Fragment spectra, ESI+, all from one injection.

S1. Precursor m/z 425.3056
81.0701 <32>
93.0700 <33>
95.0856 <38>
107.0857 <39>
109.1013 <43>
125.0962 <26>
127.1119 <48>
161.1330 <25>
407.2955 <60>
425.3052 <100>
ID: Tentative composition C28H41O3+. Elutes at 5.4 min.
Peak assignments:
- 81.0701: C6H9+
- 93.0700: C7H9+
- 95.0856: C7H11+
- 107.0857: C8H11+
- 109.1013: C8H13+
- 127.1119: C8H15O+
- 161.1330: C12H17+
- 407.2955: C28H39O2+
- 425.3052: precursor

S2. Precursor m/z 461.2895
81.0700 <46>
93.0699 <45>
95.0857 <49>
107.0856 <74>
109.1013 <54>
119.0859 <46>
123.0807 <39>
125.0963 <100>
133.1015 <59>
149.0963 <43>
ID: Composition C27H41O6+; not identified further. Elutes at 5.4 min.
Peak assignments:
- 81.0700: C6H9+
- 93.0699: C7H9+
- 95.0857: C7H11+
- 107.0856: C8H11+
- 109.1013: C8H13+
- 119.0859: C9H11+
- 149.0963: C10H13O+

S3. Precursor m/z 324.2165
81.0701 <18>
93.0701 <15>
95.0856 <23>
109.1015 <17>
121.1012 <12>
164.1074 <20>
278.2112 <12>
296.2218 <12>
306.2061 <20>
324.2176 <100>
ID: Composition C18H30NO4+; not identified further. Elutes at 5.4 min.
Peak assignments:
- 81.0701: C6H9+
- 93.0701: C7H9+
- 95.0856: C7H11+
- 109.1015: C8H13+
- 164.1074: C10H14NO+
- 278.2112: C17H28NO2+
- 296.2218: C17H30NO3+
- 306.2061: C18H28NO3+
- 324.2176: precursor

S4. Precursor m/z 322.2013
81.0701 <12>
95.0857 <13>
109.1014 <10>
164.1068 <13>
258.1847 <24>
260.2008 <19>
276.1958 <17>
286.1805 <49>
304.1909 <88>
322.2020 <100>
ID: Composition C18H28NO4+; not identified further. Elutes at 5.4 min.
Peak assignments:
- 81.0701: C6H9+
- 95.0857: C7H11+
- 109.1014: C8H13+
- 164.1068: C10H14NO+
- 258.1847: C17H24NO+
- 260.2008: C17H26NO+
- 276.1958: C17H26NO2+
- 286.1805: C18H24NO2+
- 304.1909: C18H26NO3+
- 322.2020: precursor

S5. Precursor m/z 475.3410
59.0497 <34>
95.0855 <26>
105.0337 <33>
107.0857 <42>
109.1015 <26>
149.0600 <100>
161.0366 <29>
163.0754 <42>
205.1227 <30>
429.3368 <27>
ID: Tentative composition C29H47O5+. Elutes at 5.4 min.
Peak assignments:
- 59.0497: C3H7O+
- 95.0855: C7H11+
- 105.0337: C7H5O+
- 107.0857: C8H11+
- 109.1015: C8H13+
- 149.0600: C9H9O2+
- 163.0754: C10H11O2+
- 205.1227: C13H17O2+
- 429.3368: C28H45O3+

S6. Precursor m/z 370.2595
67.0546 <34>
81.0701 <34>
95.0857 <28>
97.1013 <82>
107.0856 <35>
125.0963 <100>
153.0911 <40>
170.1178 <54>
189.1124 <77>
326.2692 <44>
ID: Unknown. Elutes at 5.4 min.

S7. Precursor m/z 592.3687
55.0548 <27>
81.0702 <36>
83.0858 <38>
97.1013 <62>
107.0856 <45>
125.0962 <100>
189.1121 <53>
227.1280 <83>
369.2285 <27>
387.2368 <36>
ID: Ion C29H54NO11+, likely [M+NH4]+ of C29H50O11; structure open. Elutes at 5.5 min.
Peak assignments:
- 55.0548: C4H7+
- 81.0702: C6H9+
- 83.0858: C6H11+
- 97.1013: C7H13+
- 107.0856: C8H11+
- 189.1121: C9H17O4+
- 227.1280: C12H19O4+
- 369.2285: C20H33O6+
- 387.2368: C20H35O7+

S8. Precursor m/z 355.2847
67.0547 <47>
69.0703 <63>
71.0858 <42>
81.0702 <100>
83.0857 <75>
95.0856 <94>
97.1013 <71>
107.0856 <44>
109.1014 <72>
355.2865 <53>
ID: Composition C21H39O4+; not identified further. Elutes at 5.5 min.
Peak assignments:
- 67.0547: C5H7+
- 69.0703: C5H9+
- 71.0858: C5H11+
- 81.0702: C6H9+
- 83.0857: C6H11+
- 95.0856: C7H11+
- 97.1013: C7H13+
- 107.0856: C8H11+
- 109.1014: C8H13+
- 355.2865: precursor

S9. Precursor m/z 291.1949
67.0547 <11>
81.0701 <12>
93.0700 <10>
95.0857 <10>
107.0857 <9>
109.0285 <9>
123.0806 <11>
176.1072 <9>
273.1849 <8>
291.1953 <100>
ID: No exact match. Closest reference: FA 18:3;O2 ([M+H-H2O]+ 293.2111), shifted by -2.0157 (-H2). 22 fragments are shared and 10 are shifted. That gives C18H27O3+. Treat the relationship as a lead only. Elutes at 5.5 min.
Peak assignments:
- 67.0547: C5H7+
- 81.0701: C6H9+
- 93.0700: C7H9+
- 95.0857: C7H11+
- 107.0857: C8H11+
- 273.1849: C18H25O2+
- 291.1953: precursor

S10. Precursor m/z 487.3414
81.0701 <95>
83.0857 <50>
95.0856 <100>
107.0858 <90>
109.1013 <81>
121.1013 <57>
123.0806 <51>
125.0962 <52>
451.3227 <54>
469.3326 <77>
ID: Ion C30H47O5+, likely [M+H]+ of C30H46O5; structure open. Likely class: Prenol lipids. Elutes at 5.5 min.
Peak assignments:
- 81.0701: C6H9+
- 83.0857: C6H11+
- 95.0856: C7H11+
- 107.0858: C8H11+
- 109.1013: C8H13+
- 451.3227: C30H43O3+
- 469.3326: C30H45O4+

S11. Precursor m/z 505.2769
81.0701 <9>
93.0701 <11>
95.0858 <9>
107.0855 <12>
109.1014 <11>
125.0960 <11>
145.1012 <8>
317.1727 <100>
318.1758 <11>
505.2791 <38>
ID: Ion C26H42NaO8+, likely [M+Na]+ of C26H42O8; structure open. Elutes at 5.5 min.
Peak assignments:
- 81.0701: C6H9+
- 93.0701: C7H9+
- 95.0858: C7H11+
- 107.0855: C8H11+
- 109.1014: C8H13+
- 145.1012: C11H13+
- 317.1727: C17H26NaO4+
- 505.2791: precursor

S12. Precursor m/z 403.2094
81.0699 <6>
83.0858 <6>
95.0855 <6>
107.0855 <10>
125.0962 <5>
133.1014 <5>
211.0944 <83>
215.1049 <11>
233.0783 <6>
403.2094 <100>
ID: Ion C21H32NaO6+, likely [M+Na]+ of C21H32O6; structure open. Elutes at 5.5 min.
Peak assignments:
- 81.0699: C6H9+
- 83.0858: C6H11+
- 95.0855: C7H11+
- 107.0855: C8H11+
- 211.0944: C9H16NaO4+
- 215.1049: C12H16NaO2+
- 233.0783: C11H14NaO4+
- 403.2094: precursor

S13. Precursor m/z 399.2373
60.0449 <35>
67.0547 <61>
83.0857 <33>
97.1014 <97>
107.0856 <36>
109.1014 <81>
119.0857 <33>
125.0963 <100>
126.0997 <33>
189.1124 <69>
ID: Composition C21H35O7+; not identified further. Elutes at 5.6 min.
Peak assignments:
- 67.0547: C5H7+
- 83.0857: C6H11+
- 97.1014: C7H13+
- 107.0856: C8H11+
- 109.1014: C8H13+
- 119.0857: C9H11+
- 189.1124: C9H17O4+

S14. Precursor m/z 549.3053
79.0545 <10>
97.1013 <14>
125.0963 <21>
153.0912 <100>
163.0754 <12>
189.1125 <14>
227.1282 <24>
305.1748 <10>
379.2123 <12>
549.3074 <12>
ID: Formula only (level 4): ion C30H45O9+; adduct uncertain. Elutes at 5.6 min.
Peak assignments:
- 79.0545: C6H7+
- 97.1013: C7H13+
- 153.0912: C9H13O2+
- 163.0754: C10H11O2+
- 189.1125: C9H17O4+
- 227.1282: C12H19O4+
- 305.1748: C18H25O4+
- 379.2123: C21H31O6+
- 549.3074: precursor

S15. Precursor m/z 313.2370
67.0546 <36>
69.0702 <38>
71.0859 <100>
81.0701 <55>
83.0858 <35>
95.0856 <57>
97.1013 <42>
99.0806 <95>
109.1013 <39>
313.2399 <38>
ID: Composition C18H33O4+; not identified further. Elutes at 5.6 min.
Peak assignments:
- 67.0546: C5H7+
- 69.0702: C5H9+
- 71.0859: C5H11+
- 81.0701: C6H9+
- 83.0858: C6H11+
- 95.0856: C7H11+
- 97.1013: C7H13+
- 99.0806: C6H11O+
- 109.1013: C8H13+
- 313.2399: precursor

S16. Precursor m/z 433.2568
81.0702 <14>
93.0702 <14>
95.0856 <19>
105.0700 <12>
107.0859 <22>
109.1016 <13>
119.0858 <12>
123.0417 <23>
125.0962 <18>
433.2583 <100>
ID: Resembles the [M+Na]+ spectrum of a known compound (CC(=O)OC1C(O)C(C)(O)C(C=CC(=O)O)C2(C)CCCC(C)(C)C12, m/z 377.1935); the precursor differs by +C4H8. 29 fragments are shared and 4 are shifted. So [M+Na]+ of C23H38O6. The link is tentative. Elutes at 5.6 min.
Peak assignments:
- 81.0702: C6H9+
- 93.0702: C7H9+
- 95.0856: C7H11+
- 105.0700: C8H9+
- 107.0859: C8H11+
- 109.1016: C8H13+
- 119.0858: C9H11+
- 433.2583: precursor

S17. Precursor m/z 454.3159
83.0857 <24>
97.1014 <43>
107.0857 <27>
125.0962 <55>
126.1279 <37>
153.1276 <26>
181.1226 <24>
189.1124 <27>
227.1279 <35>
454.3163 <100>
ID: Tentative composition C25H44NO6+. Elutes at 5.6 min.
Peak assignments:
- 83.0857: C6H11+
- 97.1014: C7H13+
- 107.0857: C8H11+
- 126.1279: C8H16N+
- 153.1276: C10H17O+
- 181.1226: C11H17O2+
- 189.1124: C9H17O4+
- 227.1279: C12H19O4+
- 454.3163: precursor

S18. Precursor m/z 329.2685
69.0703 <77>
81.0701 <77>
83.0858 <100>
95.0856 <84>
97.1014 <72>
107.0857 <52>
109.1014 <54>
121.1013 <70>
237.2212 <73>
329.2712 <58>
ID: [M+H]+ of MG 16:1, C19H36O4. Elutes at 5.6 min.
Peak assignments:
- 69.0703: C5H9+
- 81.0701: C6H9+
- 83.0858: C6H11+
- 95.0856: C7H11+
- 97.1014: C7H13+
- 107.0857: C8H11+
- 109.1014: C8H13+
- 237.2212: C16H29O+
- 329.2712: precursor

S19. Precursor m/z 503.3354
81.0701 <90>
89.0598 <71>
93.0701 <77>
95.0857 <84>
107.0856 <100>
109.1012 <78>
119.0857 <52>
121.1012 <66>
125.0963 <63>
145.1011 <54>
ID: Composition C30H47O6+; not identified further. Elutes at 5.6 min.
Peak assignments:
- 81.0701: C6H9+
- 93.0701: C7H9+
- 95.0857: C7H11+
- 107.0856: C8H11+
- 109.1012: C8H13+
- 119.0857: C9H11+
- 145.1011: C11H13+

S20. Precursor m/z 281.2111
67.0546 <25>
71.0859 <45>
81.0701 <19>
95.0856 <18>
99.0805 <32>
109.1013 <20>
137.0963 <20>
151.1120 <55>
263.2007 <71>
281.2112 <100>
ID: Level 3: related to FA 18:2;O, with -CH4 (-16.0313 Da). (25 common, 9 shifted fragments) Ion C17H29O3+, neutral C17H28O3. The link is tentative. Elutes at 5.6 min.
Peak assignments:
- 67.0546: C5H7+
- 71.0859: C5H11+
- 81.0701: C6H9+
- 95.0856: C7H11+
- 99.0805: C6H11O+
- 109.1013: C8H13+
- 137.0963: C9H13O+
- 151.1120: C10H15O+
- 263.2007: C17H27O2+
- 281.2112: precursor

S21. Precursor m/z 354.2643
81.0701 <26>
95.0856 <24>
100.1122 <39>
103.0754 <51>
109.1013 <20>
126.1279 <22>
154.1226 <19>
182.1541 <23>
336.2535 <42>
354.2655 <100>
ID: Composition C20H36NO4+; not identified further. Elutes at 5.7 min.
Peak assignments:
- 81.0701: C6H9+
- 95.0856: C7H11+
- 100.1122: C6H14N+
- 103.0754: C5H11O2+
- 109.1013: C8H13+
- 126.1279: C8H16N+
- 154.1226: C9H16NO+
- 182.1541: C11H20NO+
- 336.2535: C20H34NO3+
- 354.2655: precursor

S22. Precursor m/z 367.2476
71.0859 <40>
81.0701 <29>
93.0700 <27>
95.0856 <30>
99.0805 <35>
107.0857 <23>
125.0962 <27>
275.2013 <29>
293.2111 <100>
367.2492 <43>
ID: Composition C21H35O5+; not identified further. Elutes at 5.7 min.
Peak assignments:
- 71.0859: C5H11+
- 81.0701: C6H9+
- 93.0700: C7H9+
- 95.0856: C7H11+
- 99.0805: C6H11O+
- 107.0857: C8H11+
- 275.2013: C18H27O2+
- 293.2111: C18H29O3+
- 367.2492: precursor

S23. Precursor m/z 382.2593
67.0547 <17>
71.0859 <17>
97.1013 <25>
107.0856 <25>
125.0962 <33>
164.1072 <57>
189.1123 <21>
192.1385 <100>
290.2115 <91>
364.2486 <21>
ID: Ion C21H36NO5+, likely [M+H]+ of C21H35NO5; structure open. Elutes at 5.7 min.
Peak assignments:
- 67.0547: C5H7+
- 71.0859: C5H11+
- 97.1013: C7H13+
- 107.0856: C8H11+
- 164.1072: C10H14NO+
- 189.1123: C9H17O4+
- 192.1385: C12H18NO+
- 290.2115: C18H28NO2+
- 364.2486: C21H34NO4+

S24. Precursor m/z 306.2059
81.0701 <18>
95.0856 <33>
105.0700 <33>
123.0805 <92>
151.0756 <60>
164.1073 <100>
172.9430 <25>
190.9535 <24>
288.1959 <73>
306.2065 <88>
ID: Composition C18H28NO3+; not identified further. Elutes at 5.7 min.
Peak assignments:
- 81.0701: C6H9+
- 95.0856: C7H11+
- 105.0700: C8H9+
- 151.0756: C9H11O2+
- 164.1073: C10H14NO+
- 288.1959: C18H26NO2+
- 306.2065: precursor

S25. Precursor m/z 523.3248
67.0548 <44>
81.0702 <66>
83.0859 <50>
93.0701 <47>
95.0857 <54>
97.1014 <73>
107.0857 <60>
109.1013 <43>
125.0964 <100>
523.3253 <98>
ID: Ion C29H47O8+; neutral C29H46O8, RDBE 7; structure open. Elutes at 5.7 min.
Peak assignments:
- 67.0548: C5H7+
- 81.0702: C6H9+
- 83.0859: C6H11+
- 93.0701: C7H9+
- 95.0857: C7H11+
- 97.1014: C7H13+
- 107.0857: C8H11+
- 109.1013: C8H13+
- 523.3253: precursor

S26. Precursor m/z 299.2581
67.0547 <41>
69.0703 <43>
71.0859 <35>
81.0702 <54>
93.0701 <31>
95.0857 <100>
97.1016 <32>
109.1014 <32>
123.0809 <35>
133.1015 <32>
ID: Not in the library, but it fragments like FA 18:2 offset by +18.0106 = +H2O. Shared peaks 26, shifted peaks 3. Ion formula C18H35O3+. Likely change: water added: a hydrated form, or a less dehydrated ion of the same compound. The link is tentative. Elutes at 5.7 min.
Peak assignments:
- 67.0547: C5H7+
- 69.0703: C5H9+
- 71.0859: C5H11+
- 81.0702: C6H9+
- 93.0701: C7H9+
- 95.0857: C7H11+
- 97.1016: C7H13+
- 109.1014: C8H13+

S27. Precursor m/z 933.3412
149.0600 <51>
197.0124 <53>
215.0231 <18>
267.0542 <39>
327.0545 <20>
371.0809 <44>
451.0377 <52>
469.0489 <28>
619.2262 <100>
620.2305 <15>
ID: No annotation. Elutes at 5.8 min.

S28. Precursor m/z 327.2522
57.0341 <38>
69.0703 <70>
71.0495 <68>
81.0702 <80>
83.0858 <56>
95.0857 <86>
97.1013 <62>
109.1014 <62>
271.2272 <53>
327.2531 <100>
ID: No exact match. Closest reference: MG 16:1 ([M+H-H2O]+ 311.2581), shifted by +15.9949 (+O). (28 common, 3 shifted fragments) Ion formula C19H35O4+. Likely change: an extra oxygen (hydroxylated or oxidized form). The formula is firmer than the structure. Elutes at 5.9 min.
Peak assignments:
- 57.0341: C3H5O+
- 69.0703: C5H9+
- 71.0495: C4H7O+
- 81.0702: C6H9+
- 83.0858: C6H11+
- 95.0857: C7H11+
- 97.1013: C7H13+
- 109.1014: C8H13+
- 327.2531: precursor

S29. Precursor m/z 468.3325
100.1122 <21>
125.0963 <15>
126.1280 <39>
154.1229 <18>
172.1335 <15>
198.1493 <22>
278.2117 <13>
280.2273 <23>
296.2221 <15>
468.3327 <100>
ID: Tentative composition C26H46NO6+. Elutes at 5.9 min.
Peak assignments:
- 100.1122: C6H14N+
- 126.1280: C8H16N+
- 154.1229: C9H16NO+
- 172.1335: C9H18NO2+
- 198.1493: C11H20NO2+
- 278.2117: C17H28NO2+
- 280.2273: C17H30NO2+
- 296.2221: C17H30NO3+
- 468.3327: precursor

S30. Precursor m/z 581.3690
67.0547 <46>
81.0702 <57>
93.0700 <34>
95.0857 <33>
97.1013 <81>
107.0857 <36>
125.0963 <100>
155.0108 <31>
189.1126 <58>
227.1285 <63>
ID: Composition C32H53O9+; not identified further. Elutes at 5.9 min.
Peak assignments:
- 67.0547: C5H7+
- 81.0702: C6H9+
- 93.0700: C7H9+
- 95.0857: C7H11+
- 97.1013: C7H13+
- 107.0857: C8H11+
- 189.1126: C9H17O4+
- 227.1285: C12H19O4+

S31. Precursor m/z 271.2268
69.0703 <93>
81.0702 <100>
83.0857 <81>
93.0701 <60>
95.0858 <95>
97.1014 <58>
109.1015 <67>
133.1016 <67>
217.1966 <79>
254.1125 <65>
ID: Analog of Nephrosteranic acid (CCCCCCCCCCCC1OC(=O)C(C)C1C(=O)O); mass difference -27.9949, -CO. (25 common, 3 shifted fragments) Ion C16H31O3+, neutral C16H30O3. The link is tentative. Co-elutes with S28, which gives this ion as a fragment: possibly formed in the source. Elutes at 5.9 min.
Peak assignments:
- 69.0703: C5H9+
- 81.0702: C6H9+
- 83.0857: C6H11+
- 93.0701: C7H9+
- 95.0858: C7H11+
- 97.1014: C7H13+
- 109.1015: C8H13+

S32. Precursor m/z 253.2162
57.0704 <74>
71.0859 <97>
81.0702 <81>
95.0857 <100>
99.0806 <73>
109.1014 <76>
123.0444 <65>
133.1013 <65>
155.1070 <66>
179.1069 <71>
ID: Composition C16H29O2+; not identified further. Elutes at 5.9 min.
Peak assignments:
- 57.0704: C4H9+
- 71.0859: C5H11+
- 81.0702: C6H9+
- 95.0857: C7H11+
- 99.0806: C6H11O+
- 109.1014: C8H13+
- 155.1070: C9H15O2+

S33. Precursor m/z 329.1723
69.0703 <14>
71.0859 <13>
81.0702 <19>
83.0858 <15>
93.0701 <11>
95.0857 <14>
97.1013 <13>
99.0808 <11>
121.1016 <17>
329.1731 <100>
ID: Composition C18H26NaO4+; not identified further. Another ion of the same compound would help confirm this. Elutes at 5.9 min.
Peak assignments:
- 69.0703: C5H9+
- 71.0859: C5H11+
- 81.0702: C6H9+
- 83.0858: C6H11+
- 93.0701: C7H9+
- 95.0857: C7H11+
- 97.1013: C7H13+
- 99.0808: C6H11O+
- 329.1731: precursor

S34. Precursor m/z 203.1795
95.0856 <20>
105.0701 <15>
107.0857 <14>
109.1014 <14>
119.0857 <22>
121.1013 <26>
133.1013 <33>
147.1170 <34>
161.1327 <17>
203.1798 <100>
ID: Composition C15H23+; not identified further. Elutes at 6.0 min.
Peak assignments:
- 95.0856: C7H11+
- 105.0701: C8H9+
- 107.0857: C8H11+
- 109.1014: C8H13+
- 119.0857: C9H11+
- 147.1170: C11H15+
- 161.1327: C12H17+
- 203.1798: precursor

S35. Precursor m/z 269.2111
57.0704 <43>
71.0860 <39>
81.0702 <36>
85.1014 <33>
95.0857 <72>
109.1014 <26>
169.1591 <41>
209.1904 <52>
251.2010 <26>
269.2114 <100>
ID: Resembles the [M+H-H2O]+ spectrum of 8-hydroxy-8-(3-octyloxiran-2-yl)octanoic acid (CCCCCCCCC1OC1C(O)CCCCCCC(=O)O, m/z 297.2424); the precursor differs by -C2H4. 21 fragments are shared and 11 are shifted. Ion formula C16H29O3+. The link is tentative. Elutes at 6.0 min.
Peak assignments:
- 57.0704: C4H9+
- 71.0860: C5H11+
- 81.0702: C6H9+
- 85.1014: C6H13+
- 95.0857: C7H11+
- 109.1014: C8H13+
- 251.2010: C16H27O2+
- 269.2114: precursor

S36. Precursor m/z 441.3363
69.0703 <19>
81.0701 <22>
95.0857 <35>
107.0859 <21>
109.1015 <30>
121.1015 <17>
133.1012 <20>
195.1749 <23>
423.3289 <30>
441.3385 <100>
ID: Composition C29H45O3+; not identified further. Elutes at 6.0 min.
Peak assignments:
- 69.0703: C5H9+
- 81.0701: C6H9+
- 95.0857: C7H11+
- 107.0859: C8H11+
- 109.1015: C8H13+
- 195.1749: C13H23O+
- 441.3385: precursor

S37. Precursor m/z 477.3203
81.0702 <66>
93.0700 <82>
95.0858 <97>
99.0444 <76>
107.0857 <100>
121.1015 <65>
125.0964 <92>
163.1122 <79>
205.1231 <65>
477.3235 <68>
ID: Composition C28H45O6+; not identified further. Elutes at 6.1 min.
Peak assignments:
- 81.0702: C6H9+
- 93.0700: C7H9+
- 95.0858: C7H11+
- 99.0444: C5H7O2+
- 107.0857: C8H11+
- 163.1122: C11H15O+
- 205.1231: C13H17O2+
- 477.3235: precursor

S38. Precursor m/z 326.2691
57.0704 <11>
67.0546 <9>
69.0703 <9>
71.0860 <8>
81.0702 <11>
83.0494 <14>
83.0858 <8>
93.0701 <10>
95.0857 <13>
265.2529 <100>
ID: Composition C19H36NO3+; not identified further. Elutes at 6.1 min.
Peak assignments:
- 57.0704: C4H9+
- 67.0546: C5H7+
- 69.0703: C5H9+
- 71.0860: C5H11+
- 81.0702: C6H9+
- 83.0494: C5H7O+
- 83.0858: C6H11+
- 93.0701: C7H9+
- 95.0857: C7H11+
- 265.2529: C18H33O+

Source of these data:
Acquired on: Q Exactive
Sample: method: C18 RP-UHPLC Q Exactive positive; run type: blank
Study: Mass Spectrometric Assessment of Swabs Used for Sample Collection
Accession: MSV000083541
